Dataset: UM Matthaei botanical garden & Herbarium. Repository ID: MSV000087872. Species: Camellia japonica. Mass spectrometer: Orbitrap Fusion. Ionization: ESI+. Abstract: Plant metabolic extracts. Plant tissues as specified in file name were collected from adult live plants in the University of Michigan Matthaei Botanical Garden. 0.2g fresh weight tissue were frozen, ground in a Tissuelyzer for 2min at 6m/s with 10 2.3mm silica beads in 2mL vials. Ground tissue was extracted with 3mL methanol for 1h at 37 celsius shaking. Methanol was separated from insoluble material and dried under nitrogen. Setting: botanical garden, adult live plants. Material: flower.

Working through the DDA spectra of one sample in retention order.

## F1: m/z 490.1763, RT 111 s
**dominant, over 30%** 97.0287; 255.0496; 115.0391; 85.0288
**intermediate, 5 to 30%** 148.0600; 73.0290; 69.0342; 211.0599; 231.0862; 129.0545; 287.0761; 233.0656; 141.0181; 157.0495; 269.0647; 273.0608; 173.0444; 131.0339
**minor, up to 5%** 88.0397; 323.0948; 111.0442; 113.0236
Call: Ion formula C17H32NO15+; adduct and structure open. Class: Organooxygen compounds.
Assigned peaks: 69.0342 C4H5O+; 73.0290 C3H5O2+; 85.0288 C4H5O2+; 97.0287 C5H5O2+; 111.0442 C6H7O2+; 113.0236 C5H5O3+; 115.0391 C5H7O3+; 129.0545 C6H9O3+; 131.0339 C5H7O4+; 141.0181 C6H5O4+; 157.0495 C7H9O4+; 173.0444 C7H9O5+; 211.0599 C10H11O5+; 231.0862 C10H15O6+; 233.0656 C9H13O7+; 255.0496 C11H11O7+

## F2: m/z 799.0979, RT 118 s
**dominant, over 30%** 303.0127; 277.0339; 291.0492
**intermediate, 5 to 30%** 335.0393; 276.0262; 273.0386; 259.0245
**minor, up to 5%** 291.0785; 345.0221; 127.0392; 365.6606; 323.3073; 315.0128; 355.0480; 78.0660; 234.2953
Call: Ion formula C35H27O22+; adduct and structure open. Class: Tannins.
Assigned peaks: 259.0245 C13H7O6+; 273.0386 C14H9O6+; 276.0262 C13H8O7+•; 277.0339 C13H9O7+; 291.0492 C14H11O7+; 335.0393 C15H11O9+

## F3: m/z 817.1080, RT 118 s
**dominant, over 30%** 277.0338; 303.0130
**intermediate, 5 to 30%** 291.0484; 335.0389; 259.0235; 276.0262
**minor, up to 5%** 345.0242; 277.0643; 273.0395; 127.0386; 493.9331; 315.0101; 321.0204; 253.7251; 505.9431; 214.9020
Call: Ion formula C35H29O23+; adduct and structure open. Class: Tannins.
Assigned peaks: 259.0235 C13H7O6+; 277.0338 C13H9O7+; 335.0389 C15H11O9+; 345.0242 C16H9O9+

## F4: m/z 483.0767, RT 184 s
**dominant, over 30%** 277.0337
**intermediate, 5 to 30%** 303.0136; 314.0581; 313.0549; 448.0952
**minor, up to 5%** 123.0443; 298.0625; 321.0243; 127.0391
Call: Ion C20H19O14+, likely [M+H]+ of C20H18O14; structure open. Class: Tannins.
Assigned peaks: 123.0443 C7H7O2+; 277.0337 C13H9O7+; 313.0549 C13H13O9+

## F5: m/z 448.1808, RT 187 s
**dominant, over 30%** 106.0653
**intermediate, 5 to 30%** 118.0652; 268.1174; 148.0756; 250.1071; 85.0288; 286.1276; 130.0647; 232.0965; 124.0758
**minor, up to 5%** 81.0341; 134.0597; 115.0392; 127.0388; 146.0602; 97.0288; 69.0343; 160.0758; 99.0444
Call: Ion formula C19H30NO11+; adduct and structure open. Class: Benzene and substituted derivatives.
Assigned peaks: 85.0288 C4H5O2+; 106.0653 C7H8N+; 118.0652 C8H8N+; 124.0758 C7H10NO+; 130.0647 C9H8N+; 148.0756 C9H10NO+; 232.0965 C13H14NO3+; 250.1071 C13H16NO4+; 268.1174 C13H18NO5+; 286.1276 C13H20NO6+

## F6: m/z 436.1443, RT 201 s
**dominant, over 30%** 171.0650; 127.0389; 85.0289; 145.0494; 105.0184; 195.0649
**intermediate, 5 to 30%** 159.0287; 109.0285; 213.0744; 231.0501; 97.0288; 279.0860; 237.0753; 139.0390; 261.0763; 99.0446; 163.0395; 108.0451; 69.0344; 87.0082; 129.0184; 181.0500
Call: Ion formula C17H26NO12+; adduct and structure open. Class: Organooxygen compounds.
Assigned peaks: 69.0344 C4H5O+; 85.0289 C4H5O2+; 87.0082 C3H3O3+; 97.0288 C5H5O2+; 99.0446 C5H7O2+; 105.0184 C3H5O4+; 109.0285 C6H5O2+; 127.0389 C6H7O3+; 129.0184 C5H5O4+; 139.0390 C7H7O3+; 145.0494 C6H9O4+; 159.0287 C6H7O5+; 163.0395 C9H7O3+; 171.0650 C8H11O4+; 181.0500 C9H9O4+; 195.0649 C10H11O4+; 231.0501 C9H11O7+; 237.0753 C12H13O5+; 261.0763 C14H13O5+; 279.0860 C14H15O6+

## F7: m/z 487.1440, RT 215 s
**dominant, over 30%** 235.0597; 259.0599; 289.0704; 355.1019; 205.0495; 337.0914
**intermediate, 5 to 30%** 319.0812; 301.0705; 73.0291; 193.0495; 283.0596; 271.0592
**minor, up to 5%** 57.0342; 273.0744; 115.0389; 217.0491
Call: Ion C21H27O13+, likely [M+H]+ of C21H26O13; structure open. Class: Organooxygen compounds.
Possible structures for C21H26O13 [M+H]+ (probability): 12% Cc1cc(=O)c2c(O)c(C3OC(COC4OCC(O)(CO)C4O)C(O)C(O)C3O)c(O)cc2o1 (in silico); 88% none of these
Assigned peaks: 73.0291 C3H5O2+; 193.0495 C10H9O4+; 205.0495 C11H9O4+; 235.0597 C12H11O5+; 259.0599 C14H11O5+; 289.0704 C15H13O6+; 319.0812 C16H15O7+; 337.0914 C16H17O8+; 355.1019 C16H19O9+

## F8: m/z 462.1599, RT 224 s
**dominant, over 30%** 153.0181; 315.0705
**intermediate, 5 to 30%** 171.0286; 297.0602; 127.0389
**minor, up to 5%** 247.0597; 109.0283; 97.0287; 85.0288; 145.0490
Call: Ion C19H28NO12+, likely [M+NH4]+ of C19H24O12; structure open. Class: Benzene and substituted derivatives.
Possible structures for C19H24O12 [M+NH4]+ (probability): 12% CC1CC(OC2OC(COC(=O)c3cc(O)c(O)c(O)c3)C(O)C(O)C2O)CC(=O)O1 (in silico); 88% none of these
Assigned peaks: 127.0389 C6H7O3+; 153.0181 C7H5O4+; 171.0286 C7H7O5+; 297.0602 C13H13O8+; 315.0705 C13H15O9+

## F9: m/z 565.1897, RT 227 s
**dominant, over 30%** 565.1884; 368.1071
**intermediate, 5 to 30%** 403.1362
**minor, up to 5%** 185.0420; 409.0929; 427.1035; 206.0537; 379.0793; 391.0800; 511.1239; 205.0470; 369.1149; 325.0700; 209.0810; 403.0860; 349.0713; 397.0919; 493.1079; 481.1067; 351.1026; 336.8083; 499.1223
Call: Ion C25H34NaO13+, likely [M+Na]+ of C25H34O13; structure open.
Possible structures for C25H34O13 [M+Na]+ (probability): 24% COc1cc(C(O)C(CO)Oc2c(O)cc(CCCO)cc2OC2OC(CO)C(O)C(O)C2O)ccc1O; 76% none of these
Assigned peaks: 185.0420 C6H10NaO5+; 205.0470 C9H10NaO4+; 209.0810 C11H13O4+; 368.1071 C15H21NaO9+•; 369.1149 C15H22NaO9+; 403.1362 C19H24NaO8+; 409.0929 C22H17O8+; 427.1035 C22H19O9+; 565.1884 C25H34NaO13+ precursor

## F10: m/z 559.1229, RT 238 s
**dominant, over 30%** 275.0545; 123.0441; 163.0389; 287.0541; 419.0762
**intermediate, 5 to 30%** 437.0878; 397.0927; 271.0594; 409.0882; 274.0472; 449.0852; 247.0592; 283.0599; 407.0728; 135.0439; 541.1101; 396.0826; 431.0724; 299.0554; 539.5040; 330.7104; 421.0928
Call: Ion formula C30H23O11+; adduct and structure open.
Possible structures for C30H22O11 [M+H]+ (probability): 8% OC1=Cc2c(O)cc3c(c2OC1c1ccc(O)c(O)c1)C1(CO3)c2c(O)cc(O)cc2OC1c1ccc(O)c(O)c1; 4% O=C1Cc2c(O)cc3c(c2OC1c1ccc(O)c(O)c1)C1c2c(O)cc(O)cc2OC(c2ccc(O)cc2)(O3)C1O (in silico); 88% none of these
Assigned peaks: 123.0441 C7H7O2+; 135.0439 C8H7O2+; 163.0389 C9H7O3+; 247.0592 C13H11O5+; 271.0594 C15H11O5+; 274.0472 C14H10O6+•; 275.0545 C14H11O6+; 283.0599 C16H11O5+; 287.0541 C15H11O6+; 299.0554 C16H11O6+; 397.0927 C21H17O8+; 419.0762 C23H15O8+; 421.0928 C23H17O8+; 437.0878 C23H17O9+

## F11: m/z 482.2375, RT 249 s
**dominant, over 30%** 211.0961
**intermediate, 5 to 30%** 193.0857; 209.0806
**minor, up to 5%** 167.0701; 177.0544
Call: Ion C24H36NO9+, likely [M+NH4]+ of C24H32O9; structure open.
Assigned peaks: 193.0857 C11H13O3+; 209.0806 C11H13O4+; 211.0961 C11H15O4+

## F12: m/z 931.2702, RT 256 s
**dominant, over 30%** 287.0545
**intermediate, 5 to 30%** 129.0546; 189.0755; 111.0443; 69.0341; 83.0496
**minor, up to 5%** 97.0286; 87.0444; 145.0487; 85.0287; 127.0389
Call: Ion formula C40H51O25+; adduct and structure open. Class: Flavonoids.
Assigned peaks: 69.0341 C4H5O+; 83.0496 C5H7O+; 111.0443 C6H7O2+; 129.0546 C6H9O3+; 189.0755 C8H13O5+; 287.0545 C15H11O6+

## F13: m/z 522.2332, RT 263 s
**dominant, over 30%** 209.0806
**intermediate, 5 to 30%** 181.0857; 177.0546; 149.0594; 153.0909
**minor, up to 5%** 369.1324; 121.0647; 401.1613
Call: Ion C26H36NO10+, likely [M+NH4]+ of C26H32O10; structure open.
Assigned peaks: 149.0594 C9H9O2+; 153.0909 C9H13O2+; 177.0546 C10H9O3+; 181.0857 C10H13O3+; 209.0806 C11H13O4+

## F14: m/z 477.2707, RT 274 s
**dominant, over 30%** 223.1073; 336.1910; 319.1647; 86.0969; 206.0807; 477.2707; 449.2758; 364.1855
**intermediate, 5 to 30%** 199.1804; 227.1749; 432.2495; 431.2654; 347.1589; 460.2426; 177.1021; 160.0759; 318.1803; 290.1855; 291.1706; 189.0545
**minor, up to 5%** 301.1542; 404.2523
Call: Ion C24H37N4O6+, likely [M+H]+ of C24H36N4O6; structure open. Class: Carboxylic acids and derivatives.
Assigned peaks: 86.0969 C5H12N+; 160.0759 C10H10NO+; 177.1021 C10H13N2O+; 189.0545 C11H9O3+; 199.1804 C11H23N2O+; 206.0807 C11H12NO3+; 223.1073 C11H15N2O3+; 227.1749 C12H23N2O2+; 290.1855 C16H24N3O2+; 291.1706 C16H23N2O3+; 301.1542 C17H21N2O3+; 318.1803 C17H24N3O3+; 319.1647 C17H23N2O4+; 336.1910 C17H26N3O4+; 431.2654 C23H35N4O4+; 432.2495 C23H34N3O5+; 449.2758 C23H37N4O5+; 477.2707 C24H37N4O6+ precursor

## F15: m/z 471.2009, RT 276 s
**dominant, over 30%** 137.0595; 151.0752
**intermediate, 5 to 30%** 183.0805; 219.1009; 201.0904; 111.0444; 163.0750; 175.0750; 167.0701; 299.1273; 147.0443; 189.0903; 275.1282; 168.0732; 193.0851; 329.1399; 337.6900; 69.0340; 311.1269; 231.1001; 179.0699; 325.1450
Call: Ion formula C26H31O8+; adduct and structure open.
Assigned peaks: 69.0340 C4H5O+; 111.0444 C6H7O2+; 137.0595 C8H9O2+; 147.0443 C9H7O2+; 151.0752 C9H11O2+; 163.0750 C10H11O2+; 167.0701 C9H11O3+; 175.0750 C11H11O2+; 179.0699 C10H11O3+; 183.0805 C13H11O+; 189.0903 C12H13O2+; 193.0851 C11H13O3+; 201.0904 C13H13O2+; 219.1009 C13H15O3+; 275.1282 C16H19O4+; 299.1273 C18H19O4+; 311.1269 C19H19O4+

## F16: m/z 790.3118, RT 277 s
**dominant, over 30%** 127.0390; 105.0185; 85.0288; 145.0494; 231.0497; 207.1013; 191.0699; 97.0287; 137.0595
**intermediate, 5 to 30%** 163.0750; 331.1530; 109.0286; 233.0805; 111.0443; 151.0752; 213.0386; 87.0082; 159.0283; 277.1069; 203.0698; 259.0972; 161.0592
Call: Ion C35H52NO19+, likely [M+NH4]+ of C35H48O19; structure open.
Assigned peaks: 85.0288 C4H5O2+; 87.0082 C3H3O3+; 97.0287 C5H5O2+; 105.0185 C3H5O4+; 109.0286 C6H5O2+; 111.0443 C6H7O2+; 127.0390 C6H7O3+; 137.0595 C8H9O2+; 145.0494 C6H9O4+; 151.0752 C9H11O2+; 159.0283 C6H7O5+; 161.0592 C10H9O2+; 163.0750 C10H11O2+; 191.0699 C11H11O3+; 203.0698 C12H11O3+; 207.1013 C12H15O3+; 213.0386 C9H9O6+; 231.0497 C9H11O7+; 233.0805 C13H13O4+; 259.0972 C15H15O4+; 277.1069 C15H17O5+; 331.1530 C19H23O5+

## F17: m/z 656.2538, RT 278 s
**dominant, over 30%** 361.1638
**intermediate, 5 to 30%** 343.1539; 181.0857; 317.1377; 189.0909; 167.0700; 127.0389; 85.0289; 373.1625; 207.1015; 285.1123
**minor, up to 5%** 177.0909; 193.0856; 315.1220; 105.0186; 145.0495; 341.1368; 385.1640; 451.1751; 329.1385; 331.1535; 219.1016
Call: Ion C30H42NO15+, likely [M+NH4]+ of C30H38O15; structure open. Class: 2-arylbenzofuran flavonoids.
Possible structures for C30H38O15 [M+NH4]+ (probability): 12% COc1cc(C2Oc3c(OC)cc(CCCO)cc3C2COC2OC(COC(=O)CC(=O)O)C(O)C(O)C2O)cc(OC)c1O (in silico); 88% none of these
Assigned peaks: 85.0289 C4H5O2+; 127.0389 C6H7O3+; 167.0700 C9H11O3+; 177.0909 C11H13O2+; 181.0857 C10H13O3+; 189.0909 C12H13O2+; 193.0856 C11H13O3+; 207.1015 C12H15O3+; 285.1123 C17H17O4+; 315.1220 C18H19O5+; 317.1377 C18H21O5+; 343.1539 C20H23O5+; 361.1638 C20H25O6+

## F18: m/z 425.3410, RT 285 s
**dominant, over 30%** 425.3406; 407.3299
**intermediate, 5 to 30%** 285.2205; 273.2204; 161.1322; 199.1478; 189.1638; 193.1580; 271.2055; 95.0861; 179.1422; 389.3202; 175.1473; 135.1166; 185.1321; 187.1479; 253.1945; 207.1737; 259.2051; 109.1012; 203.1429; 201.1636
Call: Ion formula C29H45O2+; adduct and structure open. Possibly formed in the source.
Assigned peaks: 95.0861 C7H11+; 109.1012 C8H13+; 135.1166 C10H15+; 161.1322 C12H17+; 175.1473 C13H19+; 179.1422 C12H19O+; 185.1321 C14H17+; 187.1479 C14H19+; 189.1638 C14H21+; 193.1580 C13H21O+; 199.1478 C15H19+; 201.1636 C15H21+; 203.1429 C14H19O+; 207.1737 C14H23O+; 253.1945 C19H25+; 259.2051 C18H27O+; 271.2055 C19H27O+; 285.2205 C20H29O+; 389.3202 C29H41+; 407.3299 C29H43O+; 425.3406 C29H45O2+ precursor

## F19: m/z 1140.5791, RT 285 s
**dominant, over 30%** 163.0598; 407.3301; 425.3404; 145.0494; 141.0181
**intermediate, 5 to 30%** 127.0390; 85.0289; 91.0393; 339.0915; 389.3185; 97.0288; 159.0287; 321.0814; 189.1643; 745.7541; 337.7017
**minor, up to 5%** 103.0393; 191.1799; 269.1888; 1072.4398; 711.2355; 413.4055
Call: Ion C53H90NO25+, likely [M+NH4]+ of C53H86O25; structure open.
Assigned peaks: 85.0289 C4H5O2+; 91.0393 C3H7O3+; 97.0288 C5H5O2+; 103.0393 C4H7O3+; 127.0390 C6H7O3+; 141.0181 C6H5O4+; 145.0494 C6H9O4+; 159.0287 C6H7O5+; 163.0598 C6H11O5+; 189.1643 C14H21+; 191.1799 C14H23+; 321.0814 C12H17O10+; 339.0915 C12H19O11+; 407.3301 C29H43O+; 425.3404 C29H45O2+

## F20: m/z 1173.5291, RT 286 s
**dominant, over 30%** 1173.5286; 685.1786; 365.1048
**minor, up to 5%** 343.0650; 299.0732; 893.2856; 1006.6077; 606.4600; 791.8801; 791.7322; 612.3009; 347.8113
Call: Ion formula C54H86NaO26+; adduct and structure open.
Assigned peaks: 365.1048 C12H22NaO11+; 685.1786 C24H38NaO21+; 1173.5286 C54H86NaO26+ precursor

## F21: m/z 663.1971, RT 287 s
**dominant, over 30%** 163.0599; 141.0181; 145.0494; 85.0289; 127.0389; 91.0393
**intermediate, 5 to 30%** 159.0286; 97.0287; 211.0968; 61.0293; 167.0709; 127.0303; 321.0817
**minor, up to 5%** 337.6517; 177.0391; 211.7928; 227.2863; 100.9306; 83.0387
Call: Ion formula C24H39O21+; adduct and structure open. Class: Organooxygen compounds.
Assigned peaks: 61.0293 C2H5O2+; 85.0289 C4H5O2+; 91.0393 C3H7O3+; 97.0287 C5H5O2+; 127.0389 C6H7O3+; 141.0181 C6H5O4+; 145.0494 C6H9O4+; 159.0286 C6H7O5+; 163.0599 C6H11O5+; 167.0709 C9H11O3+; 211.0968 C11H15O4+; 321.0817 C12H17O10+

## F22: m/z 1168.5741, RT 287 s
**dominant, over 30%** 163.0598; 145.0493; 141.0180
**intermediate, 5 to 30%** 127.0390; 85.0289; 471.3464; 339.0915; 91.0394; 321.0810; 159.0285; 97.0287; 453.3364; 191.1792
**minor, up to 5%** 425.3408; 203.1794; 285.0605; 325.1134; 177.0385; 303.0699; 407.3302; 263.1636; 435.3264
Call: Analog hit: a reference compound | CC1(C)CCC2(C(=O)OC3OC(CO)C(O)C(O)C3O)CCC3(C)C(=CCC4C5(C)CCC(OC6OC(C(=O)O)C(OC7OC(CO)C(O)C(O)C7O)C(OC7OC(CO)C(O)C(O)C7O)C6O)C(C)(C)C5CCC43C)C2C1 | [M+NH4]+ | delta +31.9898 | +O2. That gives C54H86O26 ([M+NH4]+). Treat the relationship as a lead only.
Assigned peaks: 85.0289 C4H5O2+; 97.0287 C5H5O2+; 127.0390 C6H7O3+; 141.0180 C6H5O4+; 145.0493 C6H9O4+; 159.0285 C6H7O5+; 163.0598 C6H11O5+; 177.0385 C6H9O6+; 191.1792 C14H23+; 285.0605 C12H13O8+; 321.0810 C12H17O10+; 325.1134 C12H21O10+; 339.0915 C12H19O11+; 471.3464 C30H47O4+

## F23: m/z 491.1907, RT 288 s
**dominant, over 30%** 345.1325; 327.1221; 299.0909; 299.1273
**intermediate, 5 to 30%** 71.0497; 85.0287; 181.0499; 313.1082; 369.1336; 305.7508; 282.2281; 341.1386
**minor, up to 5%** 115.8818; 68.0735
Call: Tentative composition C25H31O10+.
Assigned peaks: 71.0497 C4H7O+; 85.0287 C4H5O2+; 181.0499 C9H9O4+; 299.0909 C17H15O5+; 299.1273 C18H19O4+; 313.1082 C18H17O5+; 327.1221 C19H19O5+; 341.1386 C20H21O5+; 345.1325 C19H21O6+; 369.1336 C21H21O6+

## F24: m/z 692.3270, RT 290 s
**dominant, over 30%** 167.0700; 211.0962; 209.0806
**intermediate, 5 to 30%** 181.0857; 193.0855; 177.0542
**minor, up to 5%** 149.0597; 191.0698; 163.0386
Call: Ion C35H50NO13+, likely [M+NH4]+ of C35H46O13; structure open.
Assigned peaks: 167.0700 C9H11O3+; 177.0542 C10H9O3+; 181.0857 C10H13O3+; 193.0855 C11H13O3+; 209.0806 C11H13O4+; 211.0962 C11H15O4+

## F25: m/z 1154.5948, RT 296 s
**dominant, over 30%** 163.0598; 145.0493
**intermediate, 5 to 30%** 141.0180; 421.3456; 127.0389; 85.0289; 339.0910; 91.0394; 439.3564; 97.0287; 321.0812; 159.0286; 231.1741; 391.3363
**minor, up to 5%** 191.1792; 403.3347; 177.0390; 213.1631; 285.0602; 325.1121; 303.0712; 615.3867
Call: Ion C54H92NO25+, likely [M+NH4]+ of C54H88O25; structure open.
Assigned peaks: 85.0289 C4H5O2+; 91.0394 C3H7O3+; 97.0287 C5H5O2+; 127.0389 C6H7O3+; 141.0180 C6H5O4+; 145.0493 C6H9O4+; 159.0286 C6H7O5+; 163.0598 C6H11O5+; 191.1792 C14H23+; 231.1741 C16H23O+; 321.0812 C12H17O10+; 391.3363 C29H43+; 421.3456 C30H45O+; 439.3564 C30H47O2+
